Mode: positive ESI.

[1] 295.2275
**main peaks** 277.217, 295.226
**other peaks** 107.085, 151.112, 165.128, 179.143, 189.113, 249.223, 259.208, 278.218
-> Ion formula C18H31O3+; adduct and structure open. (p = 1.00). Observed at 249 s.
Fragment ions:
295.226 = precursor
277.217 = C18H29O2+ (loss of H2O)
249.223 = C17H29O+ (loss of CH2O2)
179.143 = C12H19O+
165.128 = C11H17O+
151.112 = C10H15O+
107.085 = C8H11+

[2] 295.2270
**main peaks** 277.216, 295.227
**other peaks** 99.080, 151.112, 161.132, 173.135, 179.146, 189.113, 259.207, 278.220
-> Ion C18H31O3+, likely [M+H]+ of C18H30O3; structure open. (p = 0.91). Observed at 250 s.
Fragment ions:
295.227 = precursor
277.216 = C18H29O2+ (loss of H2O)
259.207 = C18H27O+ (loss of 2 H2O)
161.132 = C12H17+
151.112 = C10H15O+
99.080 = C6H11O+

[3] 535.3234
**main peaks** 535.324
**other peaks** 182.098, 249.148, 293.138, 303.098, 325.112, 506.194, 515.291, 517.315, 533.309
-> Unknown. Observed at 254 s.

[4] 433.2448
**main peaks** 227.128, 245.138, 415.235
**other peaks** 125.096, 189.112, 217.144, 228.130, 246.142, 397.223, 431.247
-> Tentative composition C21H37O9+. Observed at 258 s.
Fragment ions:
397.223 = C21H33O7+ (loss of 2 H2O)
245.138 = C12H21O5+
227.128 = C12H19O4+
217.144 = C11H21O4+
189.112 = C9H17O4+
125.096 = C8H13O+

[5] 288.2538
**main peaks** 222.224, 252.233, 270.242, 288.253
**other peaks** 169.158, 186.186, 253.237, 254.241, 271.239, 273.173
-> Ion formula C16H34NO3+; adduct and structure open. (p = 0.98). Observed at 261 s.
Fragment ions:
288.253 = precursor
270.242 = C16H32NO2+ (loss of H2O)
252.233 = C16H30NO+ (loss of 2 H2O)
169.158 = C11H21O+

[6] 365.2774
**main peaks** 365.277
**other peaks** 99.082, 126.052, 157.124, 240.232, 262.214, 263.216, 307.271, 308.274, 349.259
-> Lauramidopropyl betaine, CCCCCCCCCCCC(=O)NCCC[N+](C)(C)CC(=O)[O-] or a close isomer (C19H38N2O3, [M+Na]+). (p = 0.94). Observed at 277 s.
Fragment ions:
365.277 = precursor
307.271 = C17H36N2NaO+ (loss of C2H2O2)
262.214 = C15H29NNaO+
240.232 = C15H30NO+
126.052 = C4H9NNaO2+
Ranked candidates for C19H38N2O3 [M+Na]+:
Lauramidopropyl betaine, CCCCCCCCCCCC(=O)NCCC[N+](C)(C)CC(=O)[O-] 94%
something else 6%

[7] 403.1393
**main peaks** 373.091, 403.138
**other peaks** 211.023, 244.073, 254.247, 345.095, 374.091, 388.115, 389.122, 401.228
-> Ion C21H23O8+, likely [M+H]+ of C21H22O8; structure open. (p = 0.94). Observed at 282 s.
Fragment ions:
403.138 = precursor
389.122 = C20H21O8+ (loss of CH2)
388.115 = C20H20O8+•
373.091 = C19H17O8+ (loss of C2H6)
Ranked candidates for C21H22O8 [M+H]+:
Hexamethylquercetagetin, COc1ccc(-c2oc3cc(OC)c(OC)c(OC)c3c(=O)c2OC)cc1OC 7%
Nobiletin, COc1ccc(-c2cc(=O)c3c(OC)c(OC)c(OC)c(OC)c3o2)cc1OC 4%
something else 89%

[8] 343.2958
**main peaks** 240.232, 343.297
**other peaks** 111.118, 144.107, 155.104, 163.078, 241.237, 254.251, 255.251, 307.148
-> Ion formula C19H39N2O3+; adduct and structure open. (p = 0.99). Observed at 291 s.
Fragment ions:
343.297 = precursor
240.232 = C15H30NO+
111.118 = C8H15+

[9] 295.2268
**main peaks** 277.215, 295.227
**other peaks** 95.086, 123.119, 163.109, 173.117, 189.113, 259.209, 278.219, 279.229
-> Ion formula C18H31O3+; adduct and structure open. (p = 1.00). Observed at 316 s.
Fragment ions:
295.227 = precursor
277.215 = C18H29O2+ (loss of H2O)
173.117 = C9H17O3+
95.086 = C7H11+

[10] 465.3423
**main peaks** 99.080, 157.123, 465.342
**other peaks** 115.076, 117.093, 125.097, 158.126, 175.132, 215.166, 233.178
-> Ion formula C24H49O8+; adduct and structure open. (p = 0.91). Observed at 323 s.
Fragment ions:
465.342 = precursor
175.132 = C9H19O3+
157.123 = C9H17O2+
125.097 = C8H13O+
115.076 = C6H11O2+
99.080 = C6H11O+
Ranked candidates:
PPG (8), CC(O)COC(C)COC(C)COC(C)COC(C)COC(C)COC(C)COC(C)CO as [M+H-H2O]+ 30%
CCC(C)(C)C(=O)OCC(C)OCC(C)OCC(C)OCC(C)OCC(C)OCC(C)O as [M+H]+ 4%
something else 66%

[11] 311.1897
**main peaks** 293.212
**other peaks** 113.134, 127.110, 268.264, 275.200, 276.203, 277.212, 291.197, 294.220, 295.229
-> Not annotated. Observed at 339 s.

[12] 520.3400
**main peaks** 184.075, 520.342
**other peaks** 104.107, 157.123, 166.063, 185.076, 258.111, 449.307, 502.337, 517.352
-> lysophosphatidylcholine; LPC 18:2; C26H50NO7P; [M+H]+. Observed at 340 s.
Fragment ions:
520.342 = precursor
258.111 = C8H21NO6P+
166.063 = C5H13NO3P+
157.123 = C9H17O2+
104.107 = C5H14NO+

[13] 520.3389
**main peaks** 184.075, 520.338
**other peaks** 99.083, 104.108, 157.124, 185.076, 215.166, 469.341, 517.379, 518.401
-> Lipid: LPC 18:2 (C26H50NO7P, [M+H]+). Observed at 342 s.
Fragment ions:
520.338 = precursor
215.166 = C15H21N+•
184.075 = C12H10NO+
104.108 = C5H14NO+

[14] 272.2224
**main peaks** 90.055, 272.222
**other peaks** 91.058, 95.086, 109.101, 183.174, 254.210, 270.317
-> Ion formula C15H30NO3+; adduct and structure open. (p = 1.00). Observed at 344 s.
Fragment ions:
272.222 = precursor
183.174 = C12H23O+ (loss of C3H7NO2)
90.055 = C3H8NO2+

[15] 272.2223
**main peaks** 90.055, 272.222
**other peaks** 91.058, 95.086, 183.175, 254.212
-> Ion formula C15H30NO3+; adduct and structure open. (p = 1.00). Observed at 345 s.
Fragment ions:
272.222 = precursor
183.175 = C12H23O+ (loss of C3H7NO2)
90.055 = C3H8NO2+

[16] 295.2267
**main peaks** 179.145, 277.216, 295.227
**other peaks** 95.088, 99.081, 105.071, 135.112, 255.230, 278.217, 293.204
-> Ion C18H31O3+, likely [M+H]+ of C18H30O3; structure open. (p = 0.95). Observed at 365 s.
Fragment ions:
295.227 = precursor
277.216 = C18H29O2+ (loss of H2O)
99.081 = C6H11O+

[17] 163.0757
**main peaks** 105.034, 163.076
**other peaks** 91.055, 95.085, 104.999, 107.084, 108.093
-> Ion formula C10H11O2+; adduct and structure open. Possibly formed in the source. (p = 1.00). Observed at 366 s.
Fragment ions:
163.076 = precursor
105.034 = C7H5O+ (loss of C3H6O)
91.055 = C7H7+ (loss of C3H4O2)

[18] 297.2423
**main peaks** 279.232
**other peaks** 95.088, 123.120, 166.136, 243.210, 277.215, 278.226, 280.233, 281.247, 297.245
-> Ion formula C18H33O3+; adduct and structure open. (p = 1.00). Observed at 379 s.
Fragment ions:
297.245 = precursor
279.232 = C18H31O2+ (loss of H2O)

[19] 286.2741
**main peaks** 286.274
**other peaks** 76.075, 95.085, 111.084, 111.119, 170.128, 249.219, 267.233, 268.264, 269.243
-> Ion C17H36NO2+, likely [M+H]+ of C17H35NO2; structure open. (p = 0.96). Observed at 379 s.
Fragment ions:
286.274 = precursor
268.264 = C17H34NO+ (loss of H2O)
95.085 = C7H11+
76.075 = C3H10NO+
Ranked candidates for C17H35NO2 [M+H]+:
N-(2-hydroxypropyl)tetradecanamide, CCCCCCCCCCCCCC(=O)NCC(C)O 38%
something else 62%

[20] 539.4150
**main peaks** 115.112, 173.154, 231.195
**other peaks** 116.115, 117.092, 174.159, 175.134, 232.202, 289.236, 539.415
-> Ion C28H59O9+, likely [M+H]+ of C28H58O9; structure open. (p = 0.98). Observed at 382 s.
Fragment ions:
539.415 = precursor
231.195 = C13H27O3+
173.154 = C10H21O2+
117.092 = C6H13O2+
115.112 = C7H15O+
Ranked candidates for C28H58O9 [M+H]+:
CCCCOC(C)COC(C)COC(C)COC(C)COC(C)COC(C)COC(C)COC(C)CO 17%
CCCCOCC(C)OCC(C)OCC(C)OCC(C)OCC(C)OCC(C)OCC(C)OCC(C)O 15%
something else 68%

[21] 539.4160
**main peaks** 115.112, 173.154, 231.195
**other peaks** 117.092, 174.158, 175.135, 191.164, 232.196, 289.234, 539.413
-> Ion formula C28H59O9+; adduct and structure open. (p = 1.00). Observed at 384 s.
Fragment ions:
539.413 = precursor
231.195 = C13H27O3+
173.154 = C10H21O2+
117.092 = C6H13O2+
115.112 = C7H15O+

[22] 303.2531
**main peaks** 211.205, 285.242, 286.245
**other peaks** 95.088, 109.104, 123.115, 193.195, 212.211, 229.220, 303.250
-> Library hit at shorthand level: MG 14:0 | C17H34O4 | [M+H]+. Observed at 394 s.
Fragment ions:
303.250 = precursor
285.242 = C17H33O3+ (loss of H2O)
211.205 = C14H27O+ (loss of C3H8O3)
193.195 = C14H25+

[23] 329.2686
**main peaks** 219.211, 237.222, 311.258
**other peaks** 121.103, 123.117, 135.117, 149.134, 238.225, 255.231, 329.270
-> Ion formula C19H37O4+; adduct and structure open. (p = 1.00). Observed at 408 s.
Fragment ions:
329.270 = precursor
311.258 = C19H35O3+ (loss of H2O)
255.231 = C16H31O2+ (loss of C3H6O2)
237.222 = C16H29O+ (loss of C3H8O3)
219.211 = C16H27+
149.134 = C11H17+
135.117 = C10H15+
123.117 = C9H15+

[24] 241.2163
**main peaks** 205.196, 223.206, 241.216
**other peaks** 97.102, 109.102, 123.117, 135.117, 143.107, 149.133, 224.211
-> Ion C15H29O2+, likely [M+H]+ of C15H28O2; structure open. (p = 0.93). Observed at 410 s.
Fragment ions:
241.216 = precursor
223.206 = C15H27O+ (loss of H2O)
205.196 = C15H25+ (loss of 2 H2O)
143.107 = C8H15O2+ (loss of C7H14)
123.117 = C9H15+
109.102 = C8H13+
97.102 = C7H13+

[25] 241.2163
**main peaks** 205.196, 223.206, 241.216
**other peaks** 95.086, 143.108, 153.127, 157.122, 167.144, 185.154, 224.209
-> Ion C15H29O2+, likely [M+H]+ of C15H28O2; structure open. (p = 0.94). Observed at 412 s.
Fragment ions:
241.216 = precursor
223.206 = C15H27O+ (loss of H2O)
205.196 = C15H25+ (loss of 2 H2O)
185.154 = C11H21O2+ (loss of C4H8)
157.122 = C9H17O2+ (loss of C6H12)
153.127 = C10H17O+ (loss of C5H12O)
95.086 = C7H11+

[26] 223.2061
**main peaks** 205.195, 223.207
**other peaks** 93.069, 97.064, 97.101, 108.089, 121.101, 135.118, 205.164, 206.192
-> Ion formula C15H27O+; adduct and structure open. (p = 0.99). Observed at 416 s.
Fragment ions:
223.207 = precursor
205.195 = C15H25+ (loss of H2O)
121.101 = C9H13+
97.101 = C7H13+
97.064 = C6H9O+
93.069 = C7H9+

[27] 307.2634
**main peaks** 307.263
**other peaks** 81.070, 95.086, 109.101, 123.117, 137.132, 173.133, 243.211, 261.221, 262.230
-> Ion formula C20H35O2+; adduct and structure open. Likely class: Fatty Acyls. (p = 1.00). Observed at 427 s.
Fragment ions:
307.263 = precursor
262.230 = C18H30O+•
261.221 = C18H29O+ (loss of C2H6O)
243.211 = C18H27+ (loss of C2H8O2)
137.132 = C10H17+
123.117 = C9H15+
109.101 = C8H13+
95.086 = C7H11+
81.070 = C6H9+

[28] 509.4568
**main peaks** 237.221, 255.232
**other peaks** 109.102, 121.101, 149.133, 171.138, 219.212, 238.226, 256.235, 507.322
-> Ion formula C32H61O4+; adduct and structure open. (p = 1.00). Observed at 433 s.
Fragment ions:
255.232 = C16H31O2+
237.221 = C16H29O+
171.138 = C10H19O2+
149.133 = C11H17+
121.101 = C9H13+
109.102 = C8H13+

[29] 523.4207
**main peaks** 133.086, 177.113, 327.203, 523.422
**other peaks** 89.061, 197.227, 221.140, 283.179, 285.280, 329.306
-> Ion C28H59O8+, likely [M+H]+ of C28H58O8; structure open. (p = 0.94). Observed at 441 s.
Fragment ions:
523.422 = precursor
329.306 = C20H41O3+
327.203 = C14H31O8+
285.280 = C18H37O2+
197.227 = C14H29+
Ranked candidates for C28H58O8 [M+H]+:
CCCCCCCCCCCCCCOCCOCCOCCOCCOCCOCCOCCO 45%
something else 55%

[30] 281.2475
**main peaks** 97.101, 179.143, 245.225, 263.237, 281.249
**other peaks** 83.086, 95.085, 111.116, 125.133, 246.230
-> Ion formula C18H33O2+; adduct and structure open. Likely class: Fatty Acyls. (p = 1.00). Observed at 444 s.
Fragment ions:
281.249 = precursor
263.237 = C18H31O+ (loss of H2O)
179.143 = C12H19O+
125.133 = C9H17+
111.116 = C8H15+
97.101 = C7H13+
95.085 = C7H11+
83.086 = C6H11+

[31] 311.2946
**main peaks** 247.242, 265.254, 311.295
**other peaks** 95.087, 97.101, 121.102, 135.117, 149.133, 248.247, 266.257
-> Ion C20H39O2+, likely [M+H]+ of C20H38O2; structure open. (p = 0.97). Observed at 459 s.
Fragment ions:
311.295 = precursor
265.254 = C18H33O+ (loss of C2H6O)
247.242 = C18H31+ (loss of C2H8O2)
149.133 = C11H17+
135.117 = C10H15+
121.102 = C9H13+
97.101 = C7H13+

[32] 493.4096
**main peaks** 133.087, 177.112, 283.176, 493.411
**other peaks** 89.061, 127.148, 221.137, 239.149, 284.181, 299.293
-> Ion C27H57O7+, likely [M+H]+ of C27H56O7; structure open. (p = 0.99). Observed at 464 s.
Fragment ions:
493.411 = precursor
283.176 = C12H27O7+
239.149 = C10H23O6+
127.148 = C9H19+
Ranked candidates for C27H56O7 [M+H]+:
CCCCCCCCCCCCCCCOCCOCCOCCOCCOCCOCCO 45%
CC(C)CCCC(C)CCCC(C)CCOCCOCCOCCOCCOCCOCCO 4%
something else 51%

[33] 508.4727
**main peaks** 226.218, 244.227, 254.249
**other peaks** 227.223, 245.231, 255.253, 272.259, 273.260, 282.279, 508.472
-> Lipid Cer 32:2;O2 (C32H61NO3, [M+H]+); chains and positions are not fixed. (p = 0.90). Observed at 588 s.
Fragment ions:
508.472 = precursor
282.279 = C18H36NO+
272.259 = C16H34NO2+
254.249 = C16H32NO+
244.227 = C14H30NO2+
226.218 = C14H28NO+

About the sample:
Organism: Homo sapiens
Instrument: maXis
Preparation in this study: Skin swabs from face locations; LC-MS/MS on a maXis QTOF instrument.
Time: day 1, 0 hours after first use
Treatment: Colgate facial cleanser
Material: facial skin swab
Data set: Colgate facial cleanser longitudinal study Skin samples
